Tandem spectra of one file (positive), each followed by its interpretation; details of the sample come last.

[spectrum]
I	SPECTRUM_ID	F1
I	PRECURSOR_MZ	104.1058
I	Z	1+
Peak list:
m/z 43.018: 2 (C2H3O+ (loss of C3H11N))
m/z 44.049: 28 (C2H6N+ (loss of C3H8O))
m/z 45.035: 51 (C2H5O+ (loss of C3H9N))
m/z 58.065: 73 (C3H8N+ dimethyliminium)
m/z 59.073: 9
m/z 60.081: 100 (C3H10N+ protonated trimethylamine)
m/z 104.107: 20 (precursor)
Annotation: [M]+, C5H14NO, C(O)C[N+](C)(C)C, Choline [level 2] A positional isomer or stereoisomer could give the same spectrum. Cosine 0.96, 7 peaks. Eluted at 3.9 min.

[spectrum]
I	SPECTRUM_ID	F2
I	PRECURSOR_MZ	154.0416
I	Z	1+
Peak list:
m/z 65.038: 2
m/z 91.053: 51 (C7H7+ (loss of CH2ClN))
m/z 102.044: 5
m/z 104.049: 4 (C7H6N+ (loss of CH3Cl))
m/z 117.057: 13
m/z 118.064: 94 (C8H8N+ (loss of HCl))
m/z 119.072: 100
m/z 154.041: 3 (precursor)
Annotation: The ion is C8H9ClN+. May be an in-source fragment. Eluted at 3.7 min.

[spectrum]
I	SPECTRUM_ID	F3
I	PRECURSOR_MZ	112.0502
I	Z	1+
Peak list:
m/z 40.017: 2 (C2H2N+ (loss of C2H4N2O))
m/z 42.035: 2 (C2H4N+ (loss of C2H2N2O))
m/z 52.018: 3 (C3H2N+ (loss of CH4N2O))
m/z 67.028: 10 (C3H3N2+ (loss of CH3NO))
m/z 68.013: 15 (C3H2NO+ (loss of CH4N2))
m/z 69.045: 8 (C3H5N2+ (loss of HNCO))
m/z 70.063: 5
m/z 82.049: 5
m/z 83.055: 14
m/z 84.063: 2
m/z 94.040: 13 (C4H4N3+ (loss of H2O))
m/z 95.024: 100 (C4H3N2O+ (loss of NH3))
m/z 112.050: 14 (precursor)
Annotation: [M+H]+, C4H5N3O, Nc1ccnc(=O)[nH]1, Cytosine [level 2] Regioisomers cannot be ruled out by MS2. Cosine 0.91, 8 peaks. Eluted at 3.8 min.

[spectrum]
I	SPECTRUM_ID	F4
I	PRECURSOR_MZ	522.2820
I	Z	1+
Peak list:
m/z 88.039: 14 (C3H6NO2+)
m/z 98.984: 4
m/z 104.106: 18 (C5H14NO+)
m/z 149.132: 3
m/z 184.073: 41
m/z 245.228: 11 (C18H29+)
m/z 260.049: 4
m/z 263.237: 26 (C18H31O+)
m/z 337.275: 100 (C21H37O3+)
m/z 350.274: 18
m/z 350.283: 3
m/z 504.341: 4
Annotation: Likely formula C24H44NO9P ([M+H]+, ion C24H45NO9P+). Eluted at 3.8 min.

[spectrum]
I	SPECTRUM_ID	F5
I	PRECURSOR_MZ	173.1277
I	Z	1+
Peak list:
m/z 41.039: 5 (C3H5+)
m/z 42.033: 53 (C2H4N+)
m/z 43.015: 5
m/z 43.053: 6 (C3H7+)
m/z 44.049: 38 (C2H6N+)
m/z 46.065: 33 (C2H8N+)
m/z 56.049: 6 (C3H6N+)
m/z 59.048: 9 (C3H7O+)
m/z 60.041: 6
m/z 68.045: 9
m/z 69.069: 25 (C5H9+)
m/z 71.058: 17 (C3H7N2+)
m/z 73.028: 16 (C3H5O2+)
m/z 73.065: 5
m/z 82.999: 15
m/z 85.039: 3
m/z 85.075: 10 (C4H9N2+ (loss of C4H8O2))
m/z 86.095: 100 (C5H12N+ (loss of C3H5NO2))
m/z 95.056: 15
m/z 95.087: 7
m/z 109.075: 8 (C6H9N2+ (loss of C2H8O2))
m/z 111.002: 12
m/z 118.063: 32
m/z 127.120: 61
Annotation: Likely formula C8H16N2O2 ([M+H]+, ion C8H17N2O2+). Likely class: Carboxylic acids and derivatives. Eluted at 3.8 min.
Ranked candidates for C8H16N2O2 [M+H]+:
- CC(N)=NC(CC(C)C)C(=O)O (in silico) 15%
- other 85%

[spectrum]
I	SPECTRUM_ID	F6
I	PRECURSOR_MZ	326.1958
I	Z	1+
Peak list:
m/z 46.067: 21
m/z 57.032: 11 (C3H5O+)
m/z 59.049: 23 (C3H7O+)
m/z 60.075: 8
m/z 60.082: 8 (C3H10N+)
m/z 84.080: 9 (C5H10N+)
m/z 85.028: 93 (C4H5O2+)
m/z 105.068: 47 (C8H9+)
m/z 109.063: 74 (C7H9O+)
m/z 174.036: 100
m/z 175.040: 27
m/z 183.099: 68 (C10H15O3+)
m/z 225.010: 30
Annotation: acylcarnitine; CAR 10:3;O; C17H27NO5; [M+H]+. Only the carbons, unsaturation and extra oxygens of the chain are known. Eluted at 3.6 min.

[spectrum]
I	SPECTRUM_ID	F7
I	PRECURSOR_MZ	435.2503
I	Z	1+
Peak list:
m/z 67.052: 3
m/z 79.054: 3 (C6H7+)
m/z 81.070: 6 (C6H9+)
m/z 83.085: 5 (C6H11+)
m/z 95.084: 15 (C7H11+)
m/z 98.984: 18 (H4O4P+)
m/z 107.082: 10
m/z 109.100: 10 (C8H13+)
m/z 119.088: 4
m/z 121.101: 7 (C9H13+)
m/z 123.112: 3
m/z 123.118: 4 (C9H15+)
m/z 127.093: 3
m/z 135.117: 6 (C10H15+)
m/z 137.131: 8 (C10H17+)
m/z 151.146: 10 (C11H19+)
m/z 155.009: 59 (C3H8O5P+)
m/z 163.156: 14
m/z 173.023: 7
m/z 175.154: 8
m/z 245.225: 16 (C18H29+)
m/z 245.245: 4
m/z 252.120: 8
m/z 262.112: 6
m/z 263.236: 34 (C18H31O+)
m/z 337.272: 100 (C21H37O3+ (loss of H3PO4))
Annotation: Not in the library, but it fragments like LPA 18:1 offset by -2.0157 = -H2. So [M+H]+ of C21H39O7P. Reads as two fewer hydrogens (one more ring or double bond). Treat the relationship as a lead only. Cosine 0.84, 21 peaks. Eluted at 3.8 min.

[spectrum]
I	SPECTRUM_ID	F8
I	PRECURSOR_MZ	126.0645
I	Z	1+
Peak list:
m/z 55.055: 35 (C4H7+ (loss of CHN3O))
m/z 81.044: 27 (C4H5N2+ (loss of CH3NO))
m/z 82.052: 67
m/z 82.064: 30
m/z 83.057: 5
m/z 97.070: 22
m/z 108.042: 11
m/z 109.041: 100 (C5H5N2O+ (loss of NH3))
m/z 126.066: 31 (precursor)
Annotation: Tentative composition C5H8N3O+. Eluted at 3.6 min.

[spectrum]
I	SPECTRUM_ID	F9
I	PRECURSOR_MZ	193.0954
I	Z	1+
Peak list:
m/z 79.054: 6 (C6H7+)
m/z 93.072: 4
m/z 94.061: 2
m/z 103.054: 25 (C8H7+ (loss of C2H6N2O2))
m/z 107.050: 6 (C7H7O+ (loss of C3H6N2O))
m/z 120.080: 100 (C8H10N+ (loss of C2H3NO2))
m/z 130.066: 10 (C9H8N+ (loss of CH5NO2))
m/z 131.047: 3
m/z 134.081: 3
m/z 147.092: 16 (C9H11N2+ (loss of CH2O2))
Annotation: Likely formula C10H12N2O2 ([M+H]+, ion C10H13N2O2+). Eluted at 3.9 min.

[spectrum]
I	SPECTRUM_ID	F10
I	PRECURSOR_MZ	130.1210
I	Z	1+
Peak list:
m/z 43.018: 5 (C2H3O+ (loss of C5H13N))
m/z 44.048: 6 (C2H6N+ (loss of C5H10O))
m/z 45.031: 4 (C2H5O+ (loss of C5H11N))
m/z 45.056: 3
m/z 56.047: 3
m/z 58.065: 66 (C3H8N+ (loss of C4H8O))
m/z 59.071: 5
m/z 60.081: 100 (C3H10N+ (loss of C4H6O))
m/z 68.051: 4
m/z 70.064: 22 (C4H8N+ (loss of C3H8O))
m/z 83.054: 3
m/z 85.083: 5
m/z 103.058: 4
m/z 104.106: 27 (C5H14NO+ (loss of C2H2))
m/z 130.120: 5 (precursor)
Annotation: The ion is C7H16NO+. Eluted at 3.9 min.
Ranked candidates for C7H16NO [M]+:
- 4-trimethylammoniobutanal, C[N+](C)(C)CCCC=O 30%
- 2-hydroxybut-3-enyl(trimethyl)azanium, C=CC(O)C[N+](C)(C)C 10%
- 2-ethenoxyethyl(trimethyl)azanium, C=COCC[N+](C)(C)C 3%
- other 57%

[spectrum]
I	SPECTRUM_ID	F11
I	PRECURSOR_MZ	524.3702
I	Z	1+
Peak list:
m/z 88.041: 4 (C3H6NO2+)
m/z 104.106: 34 (C5H14NO+)
m/z 106.049: 6 (C3H8NO3+)
m/z 155.015: 9
m/z 184.075: 66 (C12H10NO+)
m/z 200.040: 10
m/z 339.286: 22 (C21H39O3+)
m/z 506.351: 3
m/z 506.378: 13
m/z 520.324: 13
m/z 520.358: 36
m/z 524.371: 100 (precursor)
Annotation: The ion is C26H55NO7P+. Likely class: Glycerophospholipids. Eluted at 3.8 min.

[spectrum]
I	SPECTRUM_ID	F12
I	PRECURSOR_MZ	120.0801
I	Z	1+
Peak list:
m/z 51.022: 4 (C4H3+ (loss of C4H7N))
m/z 53.038: 7 (C4H5+ (loss of C4H5N))
m/z 65.038: 5 (C5H5+ (loss of C3H5N))
m/z 77.038: 100 (C6H5+ (loss of C2H5N))
m/z 91.054: 45 (C7H7+ (loss of CH3N))
m/z 93.071: 4 (C7H9+ (loss of HCN))
m/z 102.046: 5
m/z 103.054: 98 (C8H7+ (loss of NH3))
m/z 105.045: 4
m/z 118.064: 4
m/z 120.081: 11 (precursor)
Annotation: The ion is C8H10N+. May be an in-source fragment. Eluted at 4.0 min.

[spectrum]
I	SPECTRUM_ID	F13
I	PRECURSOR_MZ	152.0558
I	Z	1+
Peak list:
m/z 43.028: 2
m/z 55.029: 3 (C2H3N2+ (loss of C3H3N3O))
m/z 82.039: 3
m/z 107.034: 3 (C4H3N4+ (loss of CH3NO))
m/z 109.051: 3 (C4H5N4+ (loss of HNCO))
m/z 110.034: 49 (C4H4N3O+ (loss of CH2N2))
m/z 134.043: 4
m/z 135.030: 100 (C5H3N4O+ (loss of NH3))
m/z 152.056: 18 (precursor)
Annotation: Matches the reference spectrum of guanine. Formula C5H5N5O, ion [M+H]+, structure N=c1nc(O)c2nc[nH]c2[nH]1. No standard was run, so an isomer is possible. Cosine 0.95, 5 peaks. Eluted at 3.6 min.

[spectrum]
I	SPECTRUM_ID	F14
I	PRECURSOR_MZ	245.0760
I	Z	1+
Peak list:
m/z 68.050: 7 (C4H6N+)
m/z 80.049: 9 (C5H6N+)
m/z 82.027: 65 (C4H4NO+)
m/z 82.997: 5
m/z 84.043: 15 (C4H6NO+)
m/z 85.026: 12
m/z 92.048: 14 (C6H6N+)
m/z 93.031: 6
m/z 96.042: 16 (C5H6NO+)
m/z 110.057: 8
m/z 112.049: 23
m/z 113.051: 24
m/z 120.043: 22 (C7H6NO+)
m/z 124.041: 8
m/z 125.034: 100 (C5H5N2O2+)
m/z 127.051: 9
m/z 139.050: 13 (C6H7N2O2+)
m/z 143.083: 9
m/z 148.038: 29 (C8H6NO2+ (loss of CH7NO4))
m/z 151.051: 20 (C7H7N2O2+ (loss of C2H6O4))
m/z 155.046: 67 (C6H7N2O3+ (loss of C3H6O3))
m/z 163.050: 48 (C8H7N2O2+ (loss of CH6O4))
m/z 166.053: 8
m/z 167.047: 32
m/z 173.028: 7
m/z 179.046: 15 (C8H7N2O3+ (loss of CH6O3))
m/z 181.059: 6 (C8H9N2O3+ (loss of CH2O2 + H2O))
m/z 191.045: 39 (C9H7N2O3+ (loss of 3 H2O))
Annotation: Pseudouridine, C9H12N2O6, [M+H]+, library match (level 2). SMILES O=c1[nH]cc(C2OC(CO)C(O)C2O)c(=O)[nH]1 No standard was run, so an isomer is possible. Eluted at 3.9 min.

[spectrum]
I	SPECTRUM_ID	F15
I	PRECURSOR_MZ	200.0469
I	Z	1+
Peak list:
m/z 91.053: 9 (C7H7+ benzyl/tropylium)
m/z 117.057: 2
m/z 118.065: 54 (C8H8N+ (loss of CH3ClO2))
m/z 119.073: 63
m/z 137.015: 2 (C8H6Cl+ (loss of CH5NO2))
m/z 141.010: 2 (C7H6ClO+ (loss of C2H5NO))
m/z 154.042: 100 (C8H9ClN+ (loss of CH2O2))
Annotation: C9H10ClNO2, seen as [M+H]+. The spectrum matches Fenclonine, NC(Cc1ccc(Cl)cc1)C(=O)O (MSI level 2). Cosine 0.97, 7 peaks. Eluted at 3.7 min.

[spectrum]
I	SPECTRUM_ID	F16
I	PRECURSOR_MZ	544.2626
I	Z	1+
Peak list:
m/z 104.108: 34 (C5H14NO+)
m/z 184.068: 91
m/z 207.996: 51
m/z 337.272: 86
m/z 337.294: 16
m/z 457.252: 100 (C20H42O9P+ (loss of C4H2NNa))
m/z 485.265: 93
m/z 522.353: 81
m/z 522.384: 31
m/z 526.332: 46
m/z 544.260: 73 (precursor)
Annotation: The ion is C24H44NNaO9P+. Likely class: Glycerophospholipids. This ion alone may not settle the call. Eluted at 3.8 min.

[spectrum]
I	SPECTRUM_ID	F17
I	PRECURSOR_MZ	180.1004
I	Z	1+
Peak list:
m/z 41.037: 4 (C3H5+)
m/z 45.033: 21 (C2H5O+)
m/z 55.053: 2
m/z 56.964: 1
m/z 57.069: 6 (C4H9+)
m/z 85.028: 3 (C4H5O2+ (loss of C6H9N))
m/z 89.059: 2
m/z 108.080: 3 (C7H10N+ (loss of C3H4O2))
m/z 120.081: 9 (C8H10N+ (loss of C2H4O2))
m/z 121.086: 8
m/z 122.097: 11 (C8H12N+ (loss of C2H2O2))
m/z 134.096: 14 (C9H12N+ (loss of CH2O2))
m/z 135.104: 66
m/z 136.051: 1
m/z 162.090: 14 (C10H12NO+ (loss of H2O))
m/z 180.101: 100 (precursor)
Annotation: The ion is C10H14NO2+. Eluted at 4.0 min.
Ranked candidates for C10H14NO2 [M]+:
- 2-(2,4,6-trimethylpyridin-1-ium-1-yl)acetic acid, Cc1cc(C)[n+](CC(=O)O)c(C)c1 30%
- other 70%

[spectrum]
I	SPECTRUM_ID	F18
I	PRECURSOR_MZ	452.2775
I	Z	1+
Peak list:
m/z 67.053: 4
m/z 81.069: 5 (C6H9+)
m/z 93.069: 4
m/z 95.083: 5 (C7H11+)
m/z 97.100: 3
m/z 98.982: 8
m/z 107.083: 2
m/z 109.099: 3
m/z 111.078: 3
m/z 121.100: 2
m/z 123.115: 4 (C9H15+)
m/z 135.115: 3
m/z 137.129: 3
m/z 147.114: 2
m/z 149.131: 3
m/z 151.146: 2
m/z 155.010: 36 (C3H8O5P+)
m/z 173.019: 7 (C3H10O6P+)
m/z 177.167: 3
m/z 245.228: 10 (C18H29+)
m/z 263.237: 37 (C18H31O+)
m/z 337.273: 100
Annotation: The ion is C21H43NO7P+. Eluted at 3.8 min.

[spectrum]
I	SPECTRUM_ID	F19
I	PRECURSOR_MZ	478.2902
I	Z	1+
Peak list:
m/z 44.046: 2
m/z 123.114: 4
m/z 149.020: 8
m/z 297.124: 23
m/z 306.277: 24 (C20H36NO+)
m/z 307.243: 30
m/z 337.272: 100 (C21H37O3+)
m/z 460.191: 15
m/z 478.290: 30 (precursor)
Annotation: LPE 18:2, C23H44NO7P, [M+H]+; lysophosphatidylethanolamine by its class-specific fragments. Double-bond position and branching are not determined. Eluted at 3.7 min.

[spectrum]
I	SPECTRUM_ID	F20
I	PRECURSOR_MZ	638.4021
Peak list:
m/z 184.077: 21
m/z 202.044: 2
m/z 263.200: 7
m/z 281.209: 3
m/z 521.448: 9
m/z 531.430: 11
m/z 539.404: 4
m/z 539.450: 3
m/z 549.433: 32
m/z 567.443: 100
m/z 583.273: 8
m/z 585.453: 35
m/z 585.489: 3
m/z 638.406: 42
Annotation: Unassigned. Eluted at 3.8 min.

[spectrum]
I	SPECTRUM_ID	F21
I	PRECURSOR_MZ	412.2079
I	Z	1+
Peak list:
m/z 86.099: 4
m/z 104.106: 35 (C5H14NO+)
m/z 127.111: 3
m/z 184.074: 100
m/z 229.137: 4
m/z 258.122: 3
m/z 341.300: 5
m/z 349.197: 5
m/z 394.192: 10
m/z 412.210: 7 (precursor)
Annotation: Likely formula C17H34NO8P ([M+H]+, ion C17H35NO8P+). Eluted at 3.7 min.

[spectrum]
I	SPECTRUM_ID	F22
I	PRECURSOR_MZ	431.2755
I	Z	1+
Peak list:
m/z 245.154: 3 (C16H21O2+)
m/z 319.243: 3 (C17H35O5+)
m/z 337.247: 5
m/z 355.265: 100 (C24H35O2+ (loss of H5NaO3))
m/z 373.275: 12 (C24H37O3+ (loss of H3NaO2))
m/z 377.247: 2
Annotation: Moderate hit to cholic acid, CC(CCC(=O)O)C1CCC2C3C(O)CC4CC(O)CCC4(C)C3CC(O)C12C; C24H40O5 as [M+Na]+. The formula is firmer than the structure. Eluted at 3.6 min.

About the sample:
Preparation in this study: UPLC-QTOF-MS of vinegar, positive mode.
Study design: Metabolites in vinegar were profiled by UPLC-QTOF-MS.
Run details: run type: pooled QC; method: positive mode UPLC-QTOF
Dataset: Analysis of metabolites in vinegar using UPLC-Qtof-MS
